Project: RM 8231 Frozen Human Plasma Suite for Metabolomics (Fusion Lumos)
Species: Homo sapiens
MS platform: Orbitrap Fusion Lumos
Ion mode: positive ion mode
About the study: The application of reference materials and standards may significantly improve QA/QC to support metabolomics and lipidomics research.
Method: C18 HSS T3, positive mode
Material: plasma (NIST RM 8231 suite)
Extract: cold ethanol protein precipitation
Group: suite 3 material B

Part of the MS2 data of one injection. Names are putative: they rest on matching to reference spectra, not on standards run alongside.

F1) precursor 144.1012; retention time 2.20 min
70.0645 100 C4H8N+
98.0592 43 C5H8NO+
98.0956 40 C6H12N+
86.0957 35 C5H12N+
60.0551 20
69.0693 17 C5H9+
55.0538 12 C4H7+
56.0491 12 C3H6N+
116.0697 11 C5H10NO2+
84.0437 10 C4H6NO+
Annotation: Composition C7H14NO2+; not identified further.

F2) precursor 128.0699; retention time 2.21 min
70.0645 100 C4H8N+
82.0644 92 C5H8N+
100.0749 79 C5H10NO+
128.0699 44 C6H10NO2+ (precursor)
55.0538 34 C4H7+
67.0410 10
110.0591 8 C6H8NO+
57.0443 8
56.0491 8 C3H6N+
80.0488 7
Annotation: Level 3: related to the [M+H]+ ion of 4-Hydroxy-2,5-Dimethylfuran-3(2h)-One, CC1=C(O)C(=O)C(C)O1, with +HN -O (-0.9840 Da). That gives C6H9NO2 ([M+H]+). The scaffold is a hypothesis.

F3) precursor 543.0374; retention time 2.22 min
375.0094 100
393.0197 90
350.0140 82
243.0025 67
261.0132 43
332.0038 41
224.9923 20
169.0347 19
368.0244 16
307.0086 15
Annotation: Not annotated.

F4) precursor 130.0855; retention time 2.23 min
84.0437 100 C4H6NO+
84.0800 24 C5H10N+
56.0490 18 C3H6N+
55.0538 3
130.0854 3 C6H12NO2+ (precursor)
Annotation: C6H12NO2+; most likely C6H11NO2 as [M+H]+. No structure assigned.

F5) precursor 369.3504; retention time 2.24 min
369.3499 100 C27H45+ (precursor)
147.1161 90 C11H15+
161.1317 64 C12H17+
95.0850 60 C7H11+
109.1006 56 C8H13+
135.1162 52 C10H15+
81.0694 49 C6H9+
83.0851 28 C6H11+
175.1474 26 C13H19+
149.1318 25 C11H17+
Annotation: Composition C27H45+; not identified further. Class: Steroids and steroid derivatives.

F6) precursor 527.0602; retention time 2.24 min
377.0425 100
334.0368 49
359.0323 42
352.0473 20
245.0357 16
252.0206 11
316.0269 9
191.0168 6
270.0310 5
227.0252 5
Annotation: Unknown.

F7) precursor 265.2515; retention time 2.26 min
69.0692 100 C5H9+
55.0538 67 C4H7+
81.0691 66 C6H9+
95.0847 64 C7H11+
83.0848 60 C6H11+
97.1003 42 C7H13+
67.0536 41 C5H7+
57.0694 37 C4H9+
121.1002 36 C9H13+
109.1003 32 C8H13+
Annotation: C18H34O2, seen as [M+H-H2O]+: FA 18:1. Double-bond position and branching are not determined. (fatty acid)

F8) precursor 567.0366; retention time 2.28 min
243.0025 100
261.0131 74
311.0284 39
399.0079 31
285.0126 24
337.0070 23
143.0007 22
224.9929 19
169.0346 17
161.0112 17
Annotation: Unassigned.

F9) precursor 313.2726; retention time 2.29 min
57.0693 100 C4H9+
71.0847 60 C5H11+
313.2719 44 C19H37O3+ (precursor)
85.1003 35 C6H13+
57.0329 31 C3H5O+
95.0845 26 C7H11+
81.0690 17 C6H9+
83.0846 17 C6H11+
261.0129 16
239.0098 14
Annotation: Composition C19H37O3+; not identified further.

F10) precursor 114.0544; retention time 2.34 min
86.0594 100 C4H8NO+
114.0543 36 C5H8NO2+ (precursor)
68.0490 33 C4H6N+
55.0175 12 C3H3O+
71.0315 6
97.0106 6
70.0646 5 C4H8N+
72.0438 5 C3H6NO+
69.0693 4
55.0538 4
Annotation: Composition C5H8NO2+; not identified further.

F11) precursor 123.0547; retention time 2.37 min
123.0545 100 C6H7N2O+ (precursor)
80.0488 87 C5H6N+
96.0437 26 C5H6NO+
53.0382 7 C4H5+
106.0280 3 C6H4NO+
105.0026 2
78.0332 2 C5H4N+
95.0485 2
68.0490 1 C4H6N+
81.0692 1
Annotation: [M+H]+, C6H6N2O, NC(=O)c1cccnc1, Nicotinamide [level 2]

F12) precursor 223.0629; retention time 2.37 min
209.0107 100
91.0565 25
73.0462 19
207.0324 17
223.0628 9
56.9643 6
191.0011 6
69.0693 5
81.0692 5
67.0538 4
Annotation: Unknown.

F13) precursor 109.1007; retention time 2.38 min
67.0537 100 C5H7+
53.0382 54 C4H5+
81.0692 48 C6H9+
72.9365 44
79.0536 35 C6H7+
109.1004 31 C8H13+ (precursor)
55.0538 27 C4H7+
81.0328 22
65.0380 15 C5H5+
94.0405 15
Annotation: Composition C8H13+; not identified further. May be an in-source fragment.

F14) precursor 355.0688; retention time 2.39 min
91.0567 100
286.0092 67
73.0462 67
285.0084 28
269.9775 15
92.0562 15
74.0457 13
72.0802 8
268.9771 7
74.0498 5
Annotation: No annotation.

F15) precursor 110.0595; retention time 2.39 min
110.0592 100 C6H8NO+ (precursor)
82.0644 46 C5H8N+
67.0411 27
65.0380 27 C5H5+
55.0538 14 C4H7+
92.0488 12 C6H6N+
80.0489 10 C5H6N+
67.0537 8 C5H7+
54.0335 7 C3H4N+
68.0570 6
Annotation: Composition C6H8NO+; not identified further.

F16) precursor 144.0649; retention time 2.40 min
70.0644 100 C4H8N+
98.0591 59 C5H8NO+
98.0955 45
56.0490 25 C3H6N+
144.0646 24 C6H10NO3+ (precursor)
86.0956 24
60.0551 15
55.0537 14 C4H7+
84.0436 12 C4H6NO+
84.0801 12
Annotation: Composition C6H10NO3+; not identified further.

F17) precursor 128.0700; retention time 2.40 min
70.0645 100 C4H8N+
82.0644 91 C5H8N+
100.0748 74 C5H10NO+
128.0699 39 C6H10NO2+ (precursor)
55.0538 35 C4H7+
67.0410 10
110.0591 9 C6H8NO+
57.0442 7
80.0488 6 C5H6N+
54.0334 6 C3H4N+
Annotation: Composition C6H10NO2+; not identified further.

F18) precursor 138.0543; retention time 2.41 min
96.0437 100 C5H6NO+
138.0541 98 C7H8NO2+ (precursor)
110.0593 67 C6H8NO+
101.9491 33
65.0381 32 C5H5+
94.0280 32 C5H4NO+
120.0436 30 C7H6NO+
82.0644 28 C5H8N+
67.0537 26 C5H7+
69.0329 25 C4H5O+
Annotation: Composition C7H8NO2+; not identified further.

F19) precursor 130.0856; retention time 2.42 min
84.0800 100 C5H10N+
84.0437 71 C4H6NO+
56.0490 21 C3H6N+
55.0538 12 C4H7+
130.0854 9 C6H12NO2+ (precursor)
56.9643 7
103.0534 5
72.0801 4
70.0645 4
82.0644 3
Annotation: Composition C6H12NO2+; not identified further.

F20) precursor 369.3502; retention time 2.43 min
369.3499 100 C27H45+ (precursor)
147.1161 92 C11H15+
95.0850 64 C7H11+
161.1318 64 C12H17+
109.1006 59 C8H13+
135.1162 51 C10H15+
81.0695 51 C6H9+
83.0851 27 C6H11+
175.1474 27 C13H19+
107.0850 26 C8H11+
Annotation: Composition C27H45+; not identified further.

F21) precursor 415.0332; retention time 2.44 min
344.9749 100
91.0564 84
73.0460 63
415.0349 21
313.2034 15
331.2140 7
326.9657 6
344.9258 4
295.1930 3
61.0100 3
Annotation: No confident match or formula.

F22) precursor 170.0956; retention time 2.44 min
170.0954 100 C12H12N+ (precursor)
93.0565 71 C6H7N+•
92.0486 41 C6H6N+
55.9339 12
56.9643 11
70.0645 11 C4H8N+
116.0008 10
97.9904 10
124.0749 7
134.0114 7
Annotation: Composition C12H12N+; not identified further. Class: Benzene and substituted derivatives.

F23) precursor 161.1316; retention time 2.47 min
105.0690 100 C8H9+
119.0847 55 C9H11+
91.0535 55 C7H7+
133.0336 48
56.9643 40
161.1316 34 C12H17+ (precursor)
133.1002 31 C10H13+
103.0231 29
119.0294 22
146.0715 21
Annotation: Composition C12H17+; not identified further.

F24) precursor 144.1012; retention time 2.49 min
98.0592 100 C5H8NO+
98.0956 87 C6H12N+
70.0645 72 C4H8N+
60.9572 39
84.0437 36 C4H6NO+
56.0490 32 C3H6N+
55.0538 21 C4H7+
144.1008 18 C7H14NO2+ (precursor)
56.9644 15
129.9848 10
Annotation: Composition C7H14NO2+; not identified further.

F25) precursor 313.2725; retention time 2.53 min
57.0693 100 C4H9+
71.0848 60 C5H11+
313.2723 44 C19H37O3+ (precursor)
85.1003 33 C6H13+
57.0329 31 C3H5O+
95.0846 29 C7H11+
81.0691 18 C6H9+
83.0847 17 C6H11+
69.0692 15 C5H9+
109.1001 14 C8H13+
Annotation: [M+H-H2O]+ of MG 16:0, C19H38O4.

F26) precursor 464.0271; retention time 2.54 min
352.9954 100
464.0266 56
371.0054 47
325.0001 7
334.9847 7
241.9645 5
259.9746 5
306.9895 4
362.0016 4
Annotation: Unknown.

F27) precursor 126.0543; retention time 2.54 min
80.0488 100 C5H6N+
126.0540 39 C6H8NO2+ (precursor)
108.0435 27 C6H6NO+
53.0382 18 C4H5+
70.0646 14 C4H8N+
56.0490 14 C3H6N+
98.0592 11 C5H8NO+
84.0437 10 C4H6NO+
55.0538 7 C4H7+
83.0722 7
Annotation: C6H8NO2+; most likely C6H7NO2 as [M+H]+. No structure assigned.
Candidates for C6H7NO2 [M+H]+, with the chance of each: 4-Aminocatechol, Nc1ccc(O)c(O)c1 0.12; 4-iminocyclohexa-1,5-diene-1,3-diol, N=C1C=CC(O)=CC1O 0.04; 3-aminobenzene-1,2-diol, Nc1cccc(O)c1O 0.03; none of these 0.81

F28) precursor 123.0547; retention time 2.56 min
123.0544 100 C6H7N2O+ (precursor)
80.0488 85 C5H6N+
96.0436 27 C5H6NO+
105.0025 11
53.0382 9 C4H5+
95.0484 7
67.0537 5
81.0692 5
72.9365 3
79.0536 3
Annotation: [M+H]+ of C6H6N2O. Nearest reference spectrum Nicotinamide, NC(=O)c1cccnc1; the fit is partial, so an isomer is as likely. The isomer Isonicotinamide (NC(=O)c1ccncc1) fits about as well. Belongs to Pyridines and derivatives.

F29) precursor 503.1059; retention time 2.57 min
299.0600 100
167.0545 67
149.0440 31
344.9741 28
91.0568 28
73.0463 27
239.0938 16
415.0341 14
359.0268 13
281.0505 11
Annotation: Unknown.

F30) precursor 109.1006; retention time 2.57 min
67.0537 100 C5H7+
72.9365 53
53.0382 53 C4H5+
81.0692 40 C6H9+
109.1003 36 C8H13+ (precursor)
79.0535 33 C6H7+
55.0538 26 C4H7+
81.0328 21
90.9469 15
94.0405 15
Annotation: Composition C8H13+; not identified further. May be an in-source fragment.

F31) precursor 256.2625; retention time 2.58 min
256.2625 100 C16H34NO+ (precursor)
57.0694 22 C4H9+
88.0749 20 C4H10NO+
102.0907 11 C5H12NO+
71.0849 6 C5H11+
74.0594 5 C3H8NO+
55.0539 5 C4H7+
69.0693 4 C5H9+
83.0847 3 C6H11+
116.1065 3 C6H14NO+
Annotation: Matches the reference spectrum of Palmitamide. Formula C16H33NO, ion [M+H]+, structure CCCCCCCCCCCCCCCC(N)=O. Shorthand FA 16:0 amide. Branching and double-bond position are not determined by this spectrum. Compound class: Fatty Acyls.

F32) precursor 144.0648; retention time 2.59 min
98.0592 100 C5H8NO+
98.0956 77
70.0645 74 C4H8N+
144.0646 38 C6H10NO3+ (precursor)
56.0490 29 C3H6N+
55.0538 26 C4H7+
84.0437 25 C4H6NO+
129.9847 15
96.0436 12 C5H6NO+
88.0384 12 C3H6NO2+
Annotation: Composition C6H10NO3+; not identified further.

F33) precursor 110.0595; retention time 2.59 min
110.0592 100 C6H8NO+ (precursor)
82.0644 38 C5H8N+
67.0411 24
65.0380 23 C5H5+
55.0538 13 C4H7+
92.0487 10 C6H6N+
80.0488 9 C5H6N+
55.0286 8
67.0537 7 C5H7+
68.0570 6
Annotation: C6H8NO+; most likely C6H7NO as [M+H]+. No structure assigned.

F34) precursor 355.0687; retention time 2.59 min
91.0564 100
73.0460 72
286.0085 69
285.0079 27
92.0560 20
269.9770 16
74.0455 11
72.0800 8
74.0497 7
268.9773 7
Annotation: Unassigned.

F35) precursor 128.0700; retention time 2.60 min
70.0645 100 C4H8N+
82.0644 98 C5H8N+
100.0749 76 C5H10NO+
128.0700 44 C6H10NO2+ (precursor)
55.0538 34 C4H7+
67.0411 9
110.0592 9 C6H8NO+
80.0487 8 C5H6N+
57.0443 8
54.0334 7 C3H4N+
Annotation: Composition C6H10NO2+; not identified further.

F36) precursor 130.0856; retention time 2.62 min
84.0801 100 C5H10N+
84.0437 88 C4H6NO+
56.0490 24 C3H6N+
55.0538 11 C4H7+
130.0854 10 C6H12NO2+ (precursor)
56.9643 5
103.0534 4
67.0537 4
72.0802 3
70.0645 3
Annotation: Composition C6H12NO2+; not identified further.

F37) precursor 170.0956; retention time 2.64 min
170.0954 100 C12H12N+ (precursor)
93.0564 80 C6H7N+•
92.0486 47 C6H6N+
55.9339 18
124.0748 9
70.0645 7 C4H8N+
142.0855 7
56.9643 6
65.0380 5 C5H5+
96.0801 4
Annotation: Composition C12H12N+; not identified further.

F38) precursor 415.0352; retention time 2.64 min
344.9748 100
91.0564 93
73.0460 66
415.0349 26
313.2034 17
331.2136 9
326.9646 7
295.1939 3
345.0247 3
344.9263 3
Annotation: Unknown.
